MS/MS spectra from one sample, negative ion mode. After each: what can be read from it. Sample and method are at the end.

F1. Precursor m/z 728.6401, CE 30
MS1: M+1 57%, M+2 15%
682.6346; 100 [C42H84NO5- (CH2O2 lost)] | 383.3526; 20 [C24H47O3-] | 255.2331; 18 [C16H31O2-] | 426.3954; 13 [C26H52NO3-] | 438.3945; 11 [C27H52NO3-] | 281.2488; 6 [C18H33O2-] | 683.6431; 5 | 267.2324; 4 [C17H31O2-] | 382.3683; 4 [C24H48NO2-] | 337.3491; 4 | 664.6313; 4 | 681.6225; 4 | 279.2336; 4 | 427.3981; 3 | 284.2608; 2 | 408.3871; 2
ID: Composition C43H86NO7-; not identified further. Estimated probability 1.00. Eluted at 7.3 min.

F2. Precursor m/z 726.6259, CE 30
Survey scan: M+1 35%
680.6198; 100 [C42H82NO5- (CH2O2 lost)] | 383.3529; 24 [C24H47O3-] | 426.3951; 16 [C26H52NO3-] | 438.3952; 14 [C27H52NO3-] | 681.6232; 11 | 382.3692; 5 [C24H48NO2-] | 374.2909; 5 [C20H40NO5-] | 337.3483; 5 [C23H45O-] | 265.2172; 4 [C17H29O2-] | 662.6075; 3 | 282.2440; 2 | 408.3831; 2 | 253.2172; 2 | 118.0509; 2 | 130.0509; 2 | 644.5975; 2
ID: Composition C43H84NO7-; not identified further. Estimated probability 1.00. Eluted at 7.3 min.

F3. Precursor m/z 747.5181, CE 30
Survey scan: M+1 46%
255.2330; 100 [C16H31O2-] | 281.2486; 87 [C18H33O2-] | 747.5197; 14 [C40H76O10P- (precursor)] | 152.9959; 12 [C3H6O5P-] | 271.2272; 7 [C16H31O3-] | 253.2188; 5 | 283.2647; 5 [C18H35O2-] | 256.2365; 3 | 171.0071; 3 | 282.2528; 3 | 465.2615; 3 | 279.2329; 3 | 267.2336; 2 | 491.2808; 2
ID: Head-group and chain ions give phosphatidylglycerol (or its isomer BMP): PG 16:0_18:1, C40H77O10P, [M-H]-. Chain lengths come from the fragments; sn-positions and double-bond positions are open. Eluted at 7.4 min.

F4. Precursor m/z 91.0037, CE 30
44.9982; 100 [CHO2- (CH2O2 lost)] | 45.0213; 5 | 84.0968; 5
ID: Composition C2H3O4-; not identified further. Estimated probability 0.96. Eluted at 7.4 min.

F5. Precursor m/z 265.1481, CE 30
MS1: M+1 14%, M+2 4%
265.1478; 100 [C12H25O4S- (precursor)] | 96.9601; 16 [HO4S-] | 116.9285; 1 | 134.8945; 1
ID: C12H25O4S-; most likely C12H26O4S as [M-H]-. No structure assigned. Estimated probability 0.93. Eluted at 7.4 min.
Structure candidates for C12H26O4S [M-H]-, most likely first: Dodecyl sulfate, CCCCCCCCCCCCOS(=O)(=O)O 30% | dodecan-5-yl hydrogen sulfate, CCCCCCCC(CCCC)OS(=O)(=O)O 4% | something else 66%

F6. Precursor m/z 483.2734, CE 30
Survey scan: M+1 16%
255.2331; 100 [C16H31O2-] | 152.9962; 8 [C3H6O5P-] | 483.2718; 6 [C22H44O9P- (precursor)] | 227.0337; 2
ID: LPG 16:0, C22H45O9P, [M-H]-; lysophosphatidylglycerol by its class-specific fragments. Eluted at 7.4 min.

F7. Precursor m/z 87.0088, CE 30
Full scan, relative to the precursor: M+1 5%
87.0089; 100 [C3H3O3- (precursor)] | 41.0032; 5 [C2HO- (CH2O2 lost)] | 43.0189; 3 [C2H3O- (CO2 lost)] | 53.0354; 2
ID: Composition C3H3O3-; not identified further. Estimated probability 1.00. Eluted at 7.4 min.

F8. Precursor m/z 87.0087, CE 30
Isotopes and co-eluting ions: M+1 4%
87.0088; 100 [C3H3O3- (precursor)] | 41.0032; 4 [C2HO- (CH2O2 lost)] | 43.0190; 3 [C2H3O- (CO2 lost)]
ID: Composition C3H3O3-; not identified further. Estimated probability 1.00. Eluted at 7.5 min.

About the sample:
Source: Lacticaseibacillus casei
MS platform: Thermo Orbitrap Exploris 120
Sample: genotype: evolved strain; method: negative ion mode, reversed phase; treatment: hydrogen peroxide oxidative stress; time: 2 hours; material: bacterial cells; medium: MRS; dose: 1.5 mM
Title: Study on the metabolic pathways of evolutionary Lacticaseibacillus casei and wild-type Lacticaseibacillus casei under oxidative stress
